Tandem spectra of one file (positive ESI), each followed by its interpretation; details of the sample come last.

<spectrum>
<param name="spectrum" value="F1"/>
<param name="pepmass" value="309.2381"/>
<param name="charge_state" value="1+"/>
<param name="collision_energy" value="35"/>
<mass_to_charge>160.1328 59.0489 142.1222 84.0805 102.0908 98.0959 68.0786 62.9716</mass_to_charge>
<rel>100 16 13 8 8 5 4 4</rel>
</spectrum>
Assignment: Ion C14H33N2O5+, likely [M+H]+ of C14H32N2O5; structure open. It comes off at 6.1 min.
Fragment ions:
- 59.0489: C3H7O+
- 84.0805: C5H10N+
- 98.0959: C6H12N+
- 102.0908: C5H12NO+
- 142.1222: C8H16NO+
- 160.1328: C8H18NO2+
Possible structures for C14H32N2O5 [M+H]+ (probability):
- CC(O)CN(CC[N+]([O-])(CC(C)O)CC(C)O)CC(C)O (in silico): 0.12
- CC(O)CN(CCN(CC(C)O)CC(O)CO)CC(C)O (in silico): 0.06
- none of these: 0.82

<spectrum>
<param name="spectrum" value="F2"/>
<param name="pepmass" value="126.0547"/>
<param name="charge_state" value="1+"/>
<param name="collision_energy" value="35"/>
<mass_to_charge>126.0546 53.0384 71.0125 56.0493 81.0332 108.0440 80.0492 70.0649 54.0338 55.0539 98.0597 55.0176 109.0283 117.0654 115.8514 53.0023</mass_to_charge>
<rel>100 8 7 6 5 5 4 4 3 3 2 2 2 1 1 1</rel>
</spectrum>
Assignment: Composition C6H8NO2+; not identified further. Possibly formed in the source. It comes off at 6.2 min.
Fragment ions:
- 53.0023: C3HO+
- 53.0384: C4H5+
- 54.0338: C3H4N+
- 55.0176: C3H3O+
- 55.0539: C4H7+
- 56.0493: C3H6N+
- 70.0649: C4H8N+
- 71.0125: C3H3O2+
- 80.0492: C5H6N+
- 81.0332: C5H5O+
- 98.0597: C5H8NO+
- 108.0440: C6H6NO+
- 109.0283: C6H5O2+
- 126.0546: C6H8NO2+ precursor

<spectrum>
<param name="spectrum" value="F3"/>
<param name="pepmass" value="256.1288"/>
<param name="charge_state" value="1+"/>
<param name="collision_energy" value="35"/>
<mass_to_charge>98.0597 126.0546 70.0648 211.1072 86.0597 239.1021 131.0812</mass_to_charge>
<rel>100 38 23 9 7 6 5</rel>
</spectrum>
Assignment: Ion C11H18N3O4+, likely [M+H]+ of C11H17N3O4; structure open. It comes off at 6.2 min.
Fragment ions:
- 70.0648: C4H8N+
- 86.0597: C4H8NO+
- 98.0597: C5H8NO+
- 126.0546: C6H8NO2+
- 131.0812: C5H11N2O2+
- 211.1072: C10H15N2O3+
- 239.1021: C11H15N2O4+
Possible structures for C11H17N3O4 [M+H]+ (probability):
- NC(=O)C1COCCN1C(=O)CN1CCCC1=O (in silico): 0.05
- NC(=O)C1CC(O)CN1C(=O)C1CCCN1C=O (in silico): 0.05
- none of these: 0.90

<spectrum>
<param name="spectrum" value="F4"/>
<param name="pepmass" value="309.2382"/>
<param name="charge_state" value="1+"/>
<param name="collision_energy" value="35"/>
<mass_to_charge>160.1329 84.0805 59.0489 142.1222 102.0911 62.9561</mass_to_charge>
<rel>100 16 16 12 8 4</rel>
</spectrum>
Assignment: Ion C14H33N2O5+, likely [M+H]+ of C14H32N2O5; structure open. Class: Organonitrogen compounds. It comes off at 6.2 min.
Fragment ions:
- 59.0489: C3H7O+
- 84.0805: C5H10N+
- 102.0911: C5H12NO+
- 142.1222: C8H16NO+
- 160.1329: C8H18NO2+
Possible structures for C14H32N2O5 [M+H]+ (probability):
- CC(O)CN(CC[N+]([O-])(CC(C)O)CC(C)O)CC(C)O (in silico): 0.12
- CC(O)CN(CCN(CC(C)O)CC(O)CO)CC(C)O (in silico): 0.06
- none of these: 0.82

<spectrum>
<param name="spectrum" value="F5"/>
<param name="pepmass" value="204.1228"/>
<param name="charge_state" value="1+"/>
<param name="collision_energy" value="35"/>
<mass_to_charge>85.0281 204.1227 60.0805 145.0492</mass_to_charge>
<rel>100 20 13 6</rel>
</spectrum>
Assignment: Composition C9H18NO4+; not identified further. Class: Carboxylic acids and derivatives. It comes off at 6.2 min.
Fragment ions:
- 60.0805: C3H10N+
- 85.0281: C4H5O2+
- 145.0492: C6H9O4+
- 204.1227: C9H18NO4+ precursor

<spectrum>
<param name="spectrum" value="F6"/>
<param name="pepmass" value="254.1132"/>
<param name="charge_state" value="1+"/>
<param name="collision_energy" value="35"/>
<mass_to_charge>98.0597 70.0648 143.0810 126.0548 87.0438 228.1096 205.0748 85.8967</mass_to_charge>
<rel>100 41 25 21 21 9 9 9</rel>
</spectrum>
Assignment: Composition C11H16N3O4+; not identified further. Class: Carboxylic acids and derivatives. It comes off at 6.2 min.
Fragment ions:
- 70.0648: C4H8N+
- 87.0438: C4H7O2+
- 98.0597: C5H8NO+
- 126.0548: C6H8NO2+
- 143.0810: C6H11N2O2+

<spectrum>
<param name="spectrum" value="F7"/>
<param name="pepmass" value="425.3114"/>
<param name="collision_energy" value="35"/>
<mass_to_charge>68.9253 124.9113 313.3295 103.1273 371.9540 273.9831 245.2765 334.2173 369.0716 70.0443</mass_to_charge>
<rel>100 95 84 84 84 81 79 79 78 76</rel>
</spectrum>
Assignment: Not annotated. It comes off at 6.2 min.

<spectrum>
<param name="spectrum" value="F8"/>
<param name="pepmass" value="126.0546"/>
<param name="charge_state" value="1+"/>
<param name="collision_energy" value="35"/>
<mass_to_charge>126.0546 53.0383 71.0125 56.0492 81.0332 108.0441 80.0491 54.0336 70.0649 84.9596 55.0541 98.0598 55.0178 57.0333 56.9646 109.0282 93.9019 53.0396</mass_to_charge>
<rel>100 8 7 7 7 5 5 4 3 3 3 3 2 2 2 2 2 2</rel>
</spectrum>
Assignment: Composition C6H8NO2+; not identified further. Possibly formed in the source. It comes off at 6.2 min.
Fragment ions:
- 53.0383: C4H5+
- 54.0336: C3H4N+
- 55.0178: C3H3O+
- 55.0541: C4H7+
- 56.0492: C3H6N+
- 57.0333: C3H5O+
- 70.0649: C4H8N+
- 71.0125: C3H3O2+
- 80.0491: C5H6N+
- 81.0332: C5H5O+
- 98.0598: C5H8NO+
- 108.0441: C6H6NO+
- 109.0282: C6H5O2+
- 126.0546: C6H8NO2+ precursor

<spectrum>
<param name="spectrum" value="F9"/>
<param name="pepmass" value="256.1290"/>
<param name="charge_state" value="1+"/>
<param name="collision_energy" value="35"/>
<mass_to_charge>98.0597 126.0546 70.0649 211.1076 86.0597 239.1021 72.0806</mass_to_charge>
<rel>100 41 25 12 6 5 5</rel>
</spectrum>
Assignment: Ion C11H18N3O4+, likely [M+H]+ of C11H17N3O4; structure open. It comes off at 6.2 min.
Fragment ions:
- 70.0649: C4H8N+
- 72.0806: C4H10N+
- 86.0597: C4H8NO+
- 98.0597: C5H8NO+
- 126.0546: C6H8NO2+
- 211.1076: C10H15N2O3+
- 239.1021: C11H15N2O4+
Possible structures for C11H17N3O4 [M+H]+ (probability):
- NC(=O)C1COCCN1C(=O)CN1CCCC1=O (in silico): 0.05
- NC(=O)C1CC(O)CN1C(=O)C1CCCN1C=O (in silico): 0.05
- none of these: 0.90

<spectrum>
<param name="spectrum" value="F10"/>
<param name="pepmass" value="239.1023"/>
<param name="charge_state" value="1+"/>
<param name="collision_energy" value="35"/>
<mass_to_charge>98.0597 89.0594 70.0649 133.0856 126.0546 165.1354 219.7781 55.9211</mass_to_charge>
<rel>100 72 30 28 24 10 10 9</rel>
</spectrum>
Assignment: Composition C11H15N2O4+; not identified further. Class: Carboxylic acids and derivatives. It comes off at 6.3 min.
Fragment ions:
- 70.0649: C4H8N+
- 89.0594: C4H9O2+
- 98.0597: C5H8NO+
- 126.0546: C6H8NO2+
Possible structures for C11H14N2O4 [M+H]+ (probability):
- 2-[[2-(2-oxopyrrolidin-1-yl)acetyl]amino]pent-4-ynoic acid, C#CCC(NC(=O)CN1CCCC1=O)C(=O)O: 0.37
- C#CCN(CC(=O)O)C(=O)CN1CCCC1=O: 0.13
- Dietziamide C, CC1NC(=O)C(CC2=C(O)C(C)NC2=O)=C1O: 0.03
- none of these: 0.47

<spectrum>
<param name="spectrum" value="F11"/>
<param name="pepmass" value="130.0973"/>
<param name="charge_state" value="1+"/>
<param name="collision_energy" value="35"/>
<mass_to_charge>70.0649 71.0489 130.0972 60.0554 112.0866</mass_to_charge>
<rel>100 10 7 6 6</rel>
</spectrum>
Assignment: Ion C5H12N3O+, likely [M+H]+ of C5H11N3O; structure open. It comes off at 6.3 min.
Fragment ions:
- 70.0649: C4H8N+
- 71.0489: C4H7O+
- 112.0866: C5H10N3+
- 130.0972: C5H12N3O+ precursor
Possible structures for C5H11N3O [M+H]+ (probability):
- 4-guanidinobutanal, N=C(N)NCCCC=O: 0.30
- 2-hydroxypyrrolidine-1-carboximidamide, N=C(N)N1CCCC1O: 0.15
- none of these: 0.55

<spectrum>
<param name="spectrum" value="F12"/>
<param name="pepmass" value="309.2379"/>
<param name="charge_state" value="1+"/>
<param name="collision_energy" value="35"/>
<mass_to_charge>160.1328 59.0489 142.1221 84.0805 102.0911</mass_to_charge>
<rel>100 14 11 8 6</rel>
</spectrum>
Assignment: Ion C14H33N2O5+, likely [M+H]+ of C14H32N2O5; structure open. Class: Organonitrogen compounds. It comes off at 6.3 min.
Fragment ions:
- 59.0489: C3H7O+
- 84.0805: C5H10N+
- 102.0911: C5H12NO+
- 142.1221: C8H16NO+
- 160.1328: C8H18NO2+
Possible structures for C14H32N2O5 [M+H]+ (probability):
- CC(O)CN(CC[N+]([O-])(CC(C)O)CC(C)O)CC(C)O (in silico): 0.12
- CC(O)CN(CCN(CC(C)O)CC(O)CO)CC(C)O (in silico): 0.06
- none of these: 0.82

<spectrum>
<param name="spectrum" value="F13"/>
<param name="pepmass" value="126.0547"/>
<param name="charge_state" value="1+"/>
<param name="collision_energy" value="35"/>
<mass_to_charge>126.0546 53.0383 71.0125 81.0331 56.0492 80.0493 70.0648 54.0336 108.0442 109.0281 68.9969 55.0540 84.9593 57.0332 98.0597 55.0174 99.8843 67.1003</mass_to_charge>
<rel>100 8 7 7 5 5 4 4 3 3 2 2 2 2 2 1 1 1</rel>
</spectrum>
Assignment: Composition C6H8NO2+; not identified further. Possibly formed in the source. It comes off at 6.3 min.
Fragment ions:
- 53.0383: C4H5+
- 54.0336: C3H4N+
- 55.0174: C3H3O+
- 55.0540: C4H7+
- 56.0492: C3H6N+
- 57.0332: C3H5O+
- 68.9969: C3HO2+
- 70.0648: C4H8N+
- 71.0125: C3H3O2+
- 80.0493: C5H6N+
- 81.0331: C5H5O+
- 98.0597: C5H8NO+
- 108.0442: C6H6NO+
- 109.0281: C6H5O2+
- 126.0546: C6H8NO2+ precursor

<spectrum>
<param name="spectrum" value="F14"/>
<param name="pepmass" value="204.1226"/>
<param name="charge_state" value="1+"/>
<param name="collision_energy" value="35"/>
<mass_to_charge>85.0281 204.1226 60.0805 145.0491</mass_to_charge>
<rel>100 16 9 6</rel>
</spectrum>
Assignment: Level 2: Acetylcarnitine | C9H17NO4 | [M+H]+ | CC(=O)OC(CC(=O)[O-])C[N+](C)(C)C. It comes off at 6.3 min.
Fragment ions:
- 60.0805: C3H10N+ protonated trimethylamine
- 85.0281: C4H5O2+ acylcarnitine marker
- 145.0491: C6H9O4+
- 204.1226: C9H18NO4+ precursor

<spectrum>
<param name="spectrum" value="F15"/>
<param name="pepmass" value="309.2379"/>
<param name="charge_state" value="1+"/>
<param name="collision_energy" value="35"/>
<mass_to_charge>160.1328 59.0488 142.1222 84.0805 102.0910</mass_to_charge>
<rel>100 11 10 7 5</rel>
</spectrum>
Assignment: Ion C14H33N2O5+, likely [M+H]+ of C14H32N2O5; structure open. Class: Organonitrogen compounds. It comes off at 6.3 min.
Fragment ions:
- 59.0488: C3H7O+
- 84.0805: C5H10N+
- 102.0910: C5H12NO+
- 142.1222: C8H16NO+
- 160.1328: C8H18NO2+
Possible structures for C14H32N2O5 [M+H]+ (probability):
- CC(O)CN(CC[N+]([O-])(CC(C)O)CC(C)O)CC(C)O (in silico): 0.12
- CC(O)CN(CCN(CC(C)O)CC(O)CO)CC(C)O (in silico): 0.06
- none of these: 0.82

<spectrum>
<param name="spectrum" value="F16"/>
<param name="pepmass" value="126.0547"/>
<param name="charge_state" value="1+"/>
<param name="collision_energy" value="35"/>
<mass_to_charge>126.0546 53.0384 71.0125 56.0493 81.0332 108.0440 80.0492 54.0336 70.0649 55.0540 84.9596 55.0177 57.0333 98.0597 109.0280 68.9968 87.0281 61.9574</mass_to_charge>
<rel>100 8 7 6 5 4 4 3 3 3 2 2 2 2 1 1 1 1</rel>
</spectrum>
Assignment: Composition C6H8NO2+; not identified further. It comes off at 6.3 min.
Fragment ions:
- 53.0384: C4H5+
- 54.0336: C3H4N+
- 55.0177: C3H3O+
- 55.0540: C4H7+
- 56.0493: C3H6N+
- 57.0333: C3H5O+
- 68.9968: C3HO2+
- 70.0649: C4H8N+
- 71.0125: C3H3O2+
- 80.0492: C5H6N+
- 81.0332: C5H5O+
- 98.0597: C5H8NO+
- 108.0440: C6H6NO+
- 109.0280: C6H5O2+
- 126.0546: C6H8NO2+ precursor

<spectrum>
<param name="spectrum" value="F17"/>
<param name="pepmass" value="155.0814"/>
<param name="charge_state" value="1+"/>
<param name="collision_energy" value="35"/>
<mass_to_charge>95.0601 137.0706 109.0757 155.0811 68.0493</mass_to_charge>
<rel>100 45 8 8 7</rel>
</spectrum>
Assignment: Ion C7H11N2O2+, likely [M+H]+ of C7H10N2O2; structure open. It comes off at 6.4 min.
Fragment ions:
- 68.0493: C4H6N+
- 95.0601: C5H7N2+
- 109.0757: C6H9N2+
- 137.0706: C7H9N2O+
- 155.0811: C7H11N2O2+ precursor
Possible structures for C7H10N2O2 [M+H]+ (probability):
- 3-(1-methylimidazol-4-yl)propanoic acid, Cn1cnc(CCC(=O)O)c1: 0.23
- none of these: 0.77

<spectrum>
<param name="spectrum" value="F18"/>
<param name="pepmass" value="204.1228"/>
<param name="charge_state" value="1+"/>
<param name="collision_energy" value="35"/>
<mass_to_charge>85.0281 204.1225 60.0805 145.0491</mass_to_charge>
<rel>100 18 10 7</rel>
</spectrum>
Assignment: Composition C9H18NO4+; not identified further. Class: Carboxylic acids and derivatives. It comes off at 6.4 min.
Fragment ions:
- 60.0805: C3H10N+
- 85.0281: C4H5O2+
- 145.0491: C6H9O4+
- 204.1225: C9H18NO4+ precursor

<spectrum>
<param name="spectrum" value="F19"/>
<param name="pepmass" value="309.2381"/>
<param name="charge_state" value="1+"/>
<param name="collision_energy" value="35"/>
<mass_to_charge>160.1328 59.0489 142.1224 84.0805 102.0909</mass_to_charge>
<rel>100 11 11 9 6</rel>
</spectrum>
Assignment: Ion C14H33N2O5+, likely [M+H]+ of C14H32N2O5; structure open. It comes off at 6.4 min.
Fragment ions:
- 59.0489: C3H7O+
- 84.0805: C5H10N+
- 102.0909: C5H12NO+
- 142.1224: C8H16NO+
- 160.1328: C8H18NO2+
Possible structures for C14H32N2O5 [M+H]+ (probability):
- CC(O)CN(CC[N+]([O-])(CC(C)O)CC(C)O)CC(C)O (in silico): 0.12
- CC(O)CN(CCN(CC(C)O)CC(O)CO)CC(C)O (in silico): 0.06
- none of these: 0.82

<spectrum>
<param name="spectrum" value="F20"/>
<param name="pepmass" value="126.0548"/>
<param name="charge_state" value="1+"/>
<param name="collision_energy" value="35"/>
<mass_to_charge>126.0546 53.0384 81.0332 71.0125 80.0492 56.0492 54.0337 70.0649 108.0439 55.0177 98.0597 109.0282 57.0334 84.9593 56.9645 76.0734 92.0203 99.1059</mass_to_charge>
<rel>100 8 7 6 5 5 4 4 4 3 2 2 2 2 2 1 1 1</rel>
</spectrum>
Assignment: Ion C6H8NO2+, likely [M+H]+ of C6H7NO2; structure open. It comes off at 6.4 min.
Fragment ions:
- 53.0384: C4H5+
- 54.0337: C3H4N+
- 55.0177: C3H3O+
- 56.0492: C3H6N+
- 57.0334: C3H5O+
- 70.0649: C4H8N+
- 71.0125: C3H3O2+
- 80.0492: C5H6N+
- 81.0332: C5H5O+
- 98.0597: C5H8NO+
- 108.0439: C6H6NO+
- 109.0282: C6H5O2+
- 126.0546: C6H8NO2+ precursor
Possible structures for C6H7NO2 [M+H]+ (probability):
- 2-methyl-4H-1,4-oxazepin-5-one, CC1=CNC(=O)C=CO1: 0.06
- Cc1occc(=O)c1N (in silico): 0.04
- Cc1c(N)occc1=O (in silico): 0.03
- none of these: 0.87

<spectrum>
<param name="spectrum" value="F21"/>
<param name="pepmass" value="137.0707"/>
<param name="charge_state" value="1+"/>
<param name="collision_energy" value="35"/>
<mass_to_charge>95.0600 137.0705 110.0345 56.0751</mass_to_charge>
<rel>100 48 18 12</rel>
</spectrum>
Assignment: Composition C7H9N2O+; not identified further. It comes off at 6.4 min.
Fragment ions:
- 95.0600: C5H7N2+
- 137.0705: C7H9N2O+ precursor

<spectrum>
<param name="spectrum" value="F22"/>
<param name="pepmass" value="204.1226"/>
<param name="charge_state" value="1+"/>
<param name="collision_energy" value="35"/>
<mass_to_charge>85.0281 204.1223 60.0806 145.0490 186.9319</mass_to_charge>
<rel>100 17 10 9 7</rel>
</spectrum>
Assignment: Composition C9H18NO4+; not identified further. Class: Carboxylic acids and derivatives. It comes off at 6.4 min.
Fragment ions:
- 60.0806: C3H10N+
- 85.0281: C4H5O2+
- 145.0490: C6H9O4+
- 204.1223: C9H18NO4+ precursor

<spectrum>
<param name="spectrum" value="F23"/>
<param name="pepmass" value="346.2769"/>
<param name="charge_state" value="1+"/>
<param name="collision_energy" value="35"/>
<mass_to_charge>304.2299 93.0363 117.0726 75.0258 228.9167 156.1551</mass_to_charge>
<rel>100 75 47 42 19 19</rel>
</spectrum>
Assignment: Level 4: C19H39NO2S | [M+H]+. It comes off at 6.4 min.
Fragment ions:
- 75.0258: C3H7S+
- 93.0363: C3H9OS+
- 117.0726: C6H13S+
- 304.2299: C16H34NO2S+

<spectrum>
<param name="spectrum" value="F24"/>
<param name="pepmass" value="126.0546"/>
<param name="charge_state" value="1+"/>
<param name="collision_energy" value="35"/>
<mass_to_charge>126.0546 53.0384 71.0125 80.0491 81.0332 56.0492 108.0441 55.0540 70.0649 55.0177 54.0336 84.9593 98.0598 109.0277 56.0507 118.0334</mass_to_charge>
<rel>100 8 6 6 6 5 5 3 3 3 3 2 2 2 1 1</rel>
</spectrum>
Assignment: Ion C6H8NO2+, likely [M+H]+ of C6H7NO2; structure open. It comes off at 6.4 min.
Fragment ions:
- 53.0384: C4H5+
- 54.0336: C3H4N+
- 55.0177: C3H3O+
- 55.0540: C4H7+
- 56.0492: C3H6N+
- 70.0649: C4H8N+
- 71.0125: C3H3O2+
- 80.0491: C5H6N+
- 81.0332: C5H5O+
- 98.0598: C5H8NO+
- 108.0441: C6H6NO+
- 109.0277: C6H5O2+
- 126.0546: C6H8NO2+ precursor
Possible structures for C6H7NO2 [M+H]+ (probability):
- 2-methyl-4H-1,4-oxazepin-5-one, CC1=CNC(=O)C=CO1: 0.06
- Cc1occc(=O)c1N (in silico): 0.04
- Cc1c(N)occc1=O (in silico): 0.03
- none of these: 0.87

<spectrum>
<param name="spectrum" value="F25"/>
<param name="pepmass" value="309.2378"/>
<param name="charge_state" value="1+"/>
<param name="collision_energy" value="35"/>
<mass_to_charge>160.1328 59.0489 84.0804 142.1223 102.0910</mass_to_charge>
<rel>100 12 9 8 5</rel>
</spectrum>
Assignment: Ion C14H33N2O5+, likely [M+H]+ of C14H32N2O5; structure open. Class: Organonitrogen compounds. It comes off at 6.4 min.
Fragment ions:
- 59.0489: C3H7O+
- 84.0804: C5H10N+
- 102.0910: C5H12NO+
- 142.1223: C8H16NO+
- 160.1328: C8H18NO2+
Possible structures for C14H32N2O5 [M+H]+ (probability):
- CC(O)CN(CC[N+]([O-])(CC(C)O)CC(C)O)CC(C)O (in silico): 0.12
- CC(O)CN(CCN(CC(C)O)CC(O)CO)CC(C)O (in silico): 0.06
- none of these: 0.82

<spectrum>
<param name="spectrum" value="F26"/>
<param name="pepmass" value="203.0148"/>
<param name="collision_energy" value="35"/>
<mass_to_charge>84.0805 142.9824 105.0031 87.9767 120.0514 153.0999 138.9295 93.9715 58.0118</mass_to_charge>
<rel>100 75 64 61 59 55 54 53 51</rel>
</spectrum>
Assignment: Unassigned. It comes off at 6.5 min.

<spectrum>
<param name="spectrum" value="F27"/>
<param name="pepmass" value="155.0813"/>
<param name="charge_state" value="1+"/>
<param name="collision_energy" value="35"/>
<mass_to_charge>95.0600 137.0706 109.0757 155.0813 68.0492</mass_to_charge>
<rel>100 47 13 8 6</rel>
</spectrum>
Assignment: Ion C7H11N2O2+, likely [M+H]+ of C7H10N2O2; structure open. It comes off at 6.5 min.
Fragment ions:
- 68.0492: C4H6N+
- 95.0600: C5H7N2+
- 109.0757: C6H9N2+
- 137.0706: C7H9N2O+
- 155.0813: C7H11N2O2+ precursor
Possible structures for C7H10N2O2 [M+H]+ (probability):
- 3-(1-methylimidazol-4-yl)propanoic acid, Cn1cnc(CCC(=O)O)c1: 0.23
- none of these: 0.77

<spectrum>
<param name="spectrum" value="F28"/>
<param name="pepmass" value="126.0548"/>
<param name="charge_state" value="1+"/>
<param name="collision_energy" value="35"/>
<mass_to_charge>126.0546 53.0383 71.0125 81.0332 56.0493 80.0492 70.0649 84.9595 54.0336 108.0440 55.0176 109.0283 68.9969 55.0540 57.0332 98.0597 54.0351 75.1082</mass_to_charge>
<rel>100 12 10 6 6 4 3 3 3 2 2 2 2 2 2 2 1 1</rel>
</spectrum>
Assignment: Ion C6H8NO2+, likely [M+H]+ of C6H7NO2; structure open. It comes off at 6.5 min.
Fragment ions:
- 53.0383: C4H5+
- 54.0336: C3H4N+
- 55.0176: C3H3O+
- 55.0540: C4H7+
- 56.0493: C3H6N+
- 57.0332: C3H5O+
- 68.9969: C3HO2+
- 70.0649: C4H8N+
- 71.0125: C3H3O2+
- 80.0492: C5H6N+
- 81.0332: C5H5O+
- 98.0597: C5H8NO+
- 108.0440: C6H6NO+
- 109.0283: C6H5O2+
- 126.0546: C6H8NO2+ precursor
Possible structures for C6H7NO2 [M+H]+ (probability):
- 2-methyl-4H-1,4-oxazepin-5-one, CC1=CNC(=O)C=CO1: 0.06
- Cc1occc(=O)c1N (in silico): 0.04
- Cc1c(N)occc1=O (in silico): 0.03
- none of these: 0.87

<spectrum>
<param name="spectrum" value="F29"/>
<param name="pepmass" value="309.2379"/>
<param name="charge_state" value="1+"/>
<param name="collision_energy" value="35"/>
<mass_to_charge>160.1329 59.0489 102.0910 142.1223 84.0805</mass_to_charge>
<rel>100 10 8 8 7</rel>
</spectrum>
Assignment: Ion C14H33N2O5+, likely [M+H]+ of C14H32N2O5; structure open. Class: Organonitrogen compounds. It comes off at 6.5 min.
Fragment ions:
- 59.0489: C3H7O+
- 84.0805: C5H10N+
- 102.0910: C5H12NO+
- 142.1223: C8H16NO+
- 160.1329: C8H18NO2+
Possible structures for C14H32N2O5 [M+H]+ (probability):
- CC(O)CN(CC[N+]([O-])(CC(C)O)CC(C)O)CC(C)O (in silico): 0.12
- CC(O)CN(CCN(CC(C)O)CC(O)CO)CC(C)O (in silico): 0.06
- none of these: 0.82

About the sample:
MS platform: Obitrap ID-X Tribrid
Study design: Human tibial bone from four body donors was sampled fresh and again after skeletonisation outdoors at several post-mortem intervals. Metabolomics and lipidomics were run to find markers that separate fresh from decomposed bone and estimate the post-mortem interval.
Run type: pooled QC
Method: HILIC, positive ESI, metabolomics
Run details: material: Bone
Study: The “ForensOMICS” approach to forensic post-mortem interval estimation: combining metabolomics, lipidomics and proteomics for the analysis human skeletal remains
